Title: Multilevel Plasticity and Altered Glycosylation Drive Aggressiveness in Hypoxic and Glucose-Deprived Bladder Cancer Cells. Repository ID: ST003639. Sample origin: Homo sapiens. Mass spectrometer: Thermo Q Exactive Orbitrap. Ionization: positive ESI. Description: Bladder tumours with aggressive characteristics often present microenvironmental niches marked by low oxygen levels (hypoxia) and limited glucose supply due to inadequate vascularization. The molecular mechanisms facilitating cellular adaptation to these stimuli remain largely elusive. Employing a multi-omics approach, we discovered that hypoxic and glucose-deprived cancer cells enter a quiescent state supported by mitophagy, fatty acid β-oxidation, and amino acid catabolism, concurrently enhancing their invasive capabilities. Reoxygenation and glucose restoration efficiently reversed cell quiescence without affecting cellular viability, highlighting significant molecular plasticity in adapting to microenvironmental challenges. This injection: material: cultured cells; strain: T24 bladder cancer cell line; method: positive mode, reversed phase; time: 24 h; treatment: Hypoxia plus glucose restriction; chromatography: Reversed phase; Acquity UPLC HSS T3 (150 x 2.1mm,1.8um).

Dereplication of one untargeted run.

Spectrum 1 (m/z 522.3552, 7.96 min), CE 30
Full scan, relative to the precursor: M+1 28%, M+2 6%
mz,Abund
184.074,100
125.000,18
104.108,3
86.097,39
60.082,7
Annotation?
[M+H]+ of LPC 18:1, C26H52NO7P (rule-based lipid annotation).
Peaks: 184.074 = C5H15NO4P+; 125.000 = C2H6O4P+; 86.097 = C5H12N+; 60.082 = C3H10N+

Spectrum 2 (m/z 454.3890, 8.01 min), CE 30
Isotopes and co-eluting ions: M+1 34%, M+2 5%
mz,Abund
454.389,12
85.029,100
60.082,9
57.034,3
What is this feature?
Composition C27H52NO4+; not identified further. Class: Fatty Acyls.
Peaks: 454.389 = C27H52NO4+ precursor; 85.029 = C4H5O2+; 60.082 = C3H10N+

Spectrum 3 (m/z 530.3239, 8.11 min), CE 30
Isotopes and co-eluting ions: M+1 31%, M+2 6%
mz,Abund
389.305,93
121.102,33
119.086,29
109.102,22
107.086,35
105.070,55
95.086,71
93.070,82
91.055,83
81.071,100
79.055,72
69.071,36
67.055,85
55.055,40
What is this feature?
Lipid: LPE 22:4 (C27H48NO7P, [M+H]+).
Peaks: 121.102 = C9H13+; 119.086 = C9H11+; 109.102 = C8H13+; 107.086 = C8H11+; 105.070 = C8H9+; 95.086 = C7H11+; 93.070 = C7H9+; 91.055 = C7H7+; 81.071 = C6H9+; 79.055 = C6H7+; 69.071 = C5H9+; 67.055 = C5H7+; 55.055 = C4H7+

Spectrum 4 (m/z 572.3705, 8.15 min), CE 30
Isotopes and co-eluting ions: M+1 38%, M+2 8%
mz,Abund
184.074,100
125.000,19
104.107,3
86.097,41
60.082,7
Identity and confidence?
LPC 22:4, C30H54NO7P, [M+H]+; lysophosphatidylcholine by its class-specific fragments. Double-bond position and branching are not determined.
Peaks: 184.074 = C5H15NO4P+; 125.000 = C2H6O4P+; 86.097 = C5H12N+; 60.082 = C3H10N+

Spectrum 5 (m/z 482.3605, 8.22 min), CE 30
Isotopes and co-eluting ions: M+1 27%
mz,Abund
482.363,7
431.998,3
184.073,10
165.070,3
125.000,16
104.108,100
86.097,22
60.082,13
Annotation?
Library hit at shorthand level: LPC O-16:0 | C24H52NO6P | [M+H]+. Branching and the place of the chain on the backbone are not determined. (ether lysophosphatidylcholine).
Peaks: 482.363 = C24H53NO6P+ precursor; 184.073 = C5H15NO4P+; 125.000 = C2H6O4P+; 104.108 = C5H14NO+; 86.097 = C5H12N+; 60.082 = C3H10N+

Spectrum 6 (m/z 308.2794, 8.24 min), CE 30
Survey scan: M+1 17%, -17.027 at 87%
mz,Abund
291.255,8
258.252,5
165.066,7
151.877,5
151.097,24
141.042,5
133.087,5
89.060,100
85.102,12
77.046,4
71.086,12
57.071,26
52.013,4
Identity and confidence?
Likely formula C16H34O4 ([M+NH4]+, ion C16H38NO4+). Class: Organooxygen compounds.
Peaks: 291.255 = C16H35O4+ loss of NH3; 151.097 = C6H15O4+; 85.102 = C6H13+; 71.086 = C5H11+; 57.071 = C4H9+
Ranked candidates for C16H34O4 [M+NH4]+: 2-[2-(2-decoxyethoxy)ethoxy]ethanol, CCCCCCCCCCOCCOCCOCCO: 49%; 2-[2-[2-(8-methylnonoxy)ethoxy]ethoxy]ethanol, CC(C)CCCCCCCOCCOCCOCCO: 14%; 2-[2-[2-(3-methylnonoxy)ethoxy]ethoxy]ethanol, CCCCCCC(C)CCOCCOCCOCCO: 6%; 2-[2-[2-(7-methylnonoxy)ethoxy]ethoxy]ethanol, CCC(C)CCCCCCOCCOCCOCCO: 4%; something else: 27%

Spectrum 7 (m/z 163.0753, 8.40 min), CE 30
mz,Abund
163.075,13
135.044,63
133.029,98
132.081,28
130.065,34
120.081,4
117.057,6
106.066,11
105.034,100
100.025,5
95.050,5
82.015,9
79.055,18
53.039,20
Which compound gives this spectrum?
Composition C10H11O2+; not identified further.
Peaks: 163.075 = C10H11O2+ precursor; 135.044 = C8H7O2+ loss of C2H4; 133.029 = C8H5O2+ loss of C2H6; 105.034 = C7H5O+ loss of C3H6O; 95.050 = C6H7O+ loss of C4H4O; 79.055 = C6H7+ loss of C4H4O2; 53.039 = C4H5+
Ranked candidates: Ethyl 4-methoxybenzoate, CCOC(=O)c1ccc(OC)cc1 as [M+H-H2O]+: 30%; Allyl benzoate, C=CCOC(=O)c1ccccc1 as [M+H]+: 13%; Ethyl 2-methoxybenzoate, CCOC(=O)c1ccccc1OC as [M+H-H2O]+: 4%; something else: 53%

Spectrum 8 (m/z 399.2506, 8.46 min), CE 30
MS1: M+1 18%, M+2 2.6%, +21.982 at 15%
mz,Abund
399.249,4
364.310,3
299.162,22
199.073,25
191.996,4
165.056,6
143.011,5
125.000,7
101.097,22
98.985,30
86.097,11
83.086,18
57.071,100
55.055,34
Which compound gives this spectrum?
C18H39O7P, seen as [M+H]+. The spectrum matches Tri(butoxyethyl)phosphate, CCCCOCCOP(=O)(OCCOCCCC)OCCOCCCC (MSI level 2). Isomers are not excluded. Class: Organic acids and derivatives > Organic phosphoric acids and derivatives.
Peaks: 399.249 = C18H40O7P+ precursor; 199.073 = C6H16O5P+; 143.011 = C2H8O5P+; 125.000 = C2H6O4P+; 101.097 = C6H13O+; 98.985 = H4O4P+; 83.086 = C6H11+; 57.071 = C4H9+; 55.055 = C4H7+

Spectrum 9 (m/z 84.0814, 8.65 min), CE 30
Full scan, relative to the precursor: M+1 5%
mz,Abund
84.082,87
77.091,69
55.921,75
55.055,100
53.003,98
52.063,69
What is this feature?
Not annotated.

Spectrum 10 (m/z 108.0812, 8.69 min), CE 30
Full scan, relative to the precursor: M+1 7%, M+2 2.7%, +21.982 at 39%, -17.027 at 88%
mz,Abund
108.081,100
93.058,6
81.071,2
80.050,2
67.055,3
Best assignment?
Composition C7H10N+; not identified further.
Peaks: 108.081 = C7H10N+ precursor; 93.058 = C6H7N+•; 81.071 = C6H9+ loss of HCN; 80.050 = C5H6N+ loss of C2H4; 67.055 = C5H7+ loss of C2H3N

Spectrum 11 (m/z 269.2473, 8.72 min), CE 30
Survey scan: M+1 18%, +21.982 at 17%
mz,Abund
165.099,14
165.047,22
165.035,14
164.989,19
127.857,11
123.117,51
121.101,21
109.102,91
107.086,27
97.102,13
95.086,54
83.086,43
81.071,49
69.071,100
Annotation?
Composition C17H33O2+; not identified further.
Peaks: 123.117 = C9H15+; 121.101 = C9H13+; 109.102 = C8H13+; 107.086 = C8H11+; 97.102 = C7H13+; 95.086 = C7H11+; 83.086 = C6H11+; 81.071 = C6H9+; 69.071 = C5H9+

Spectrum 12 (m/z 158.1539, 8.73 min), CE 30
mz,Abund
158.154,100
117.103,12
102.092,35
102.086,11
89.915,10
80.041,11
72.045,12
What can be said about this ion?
Composition C9H20NO+; not identified further.
Peaks: 158.154 = C9H20NO+ precursor; 102.092 = C5H12NO+ loss of C4H8; 72.045 = C3H6NO+ loss of C6H14
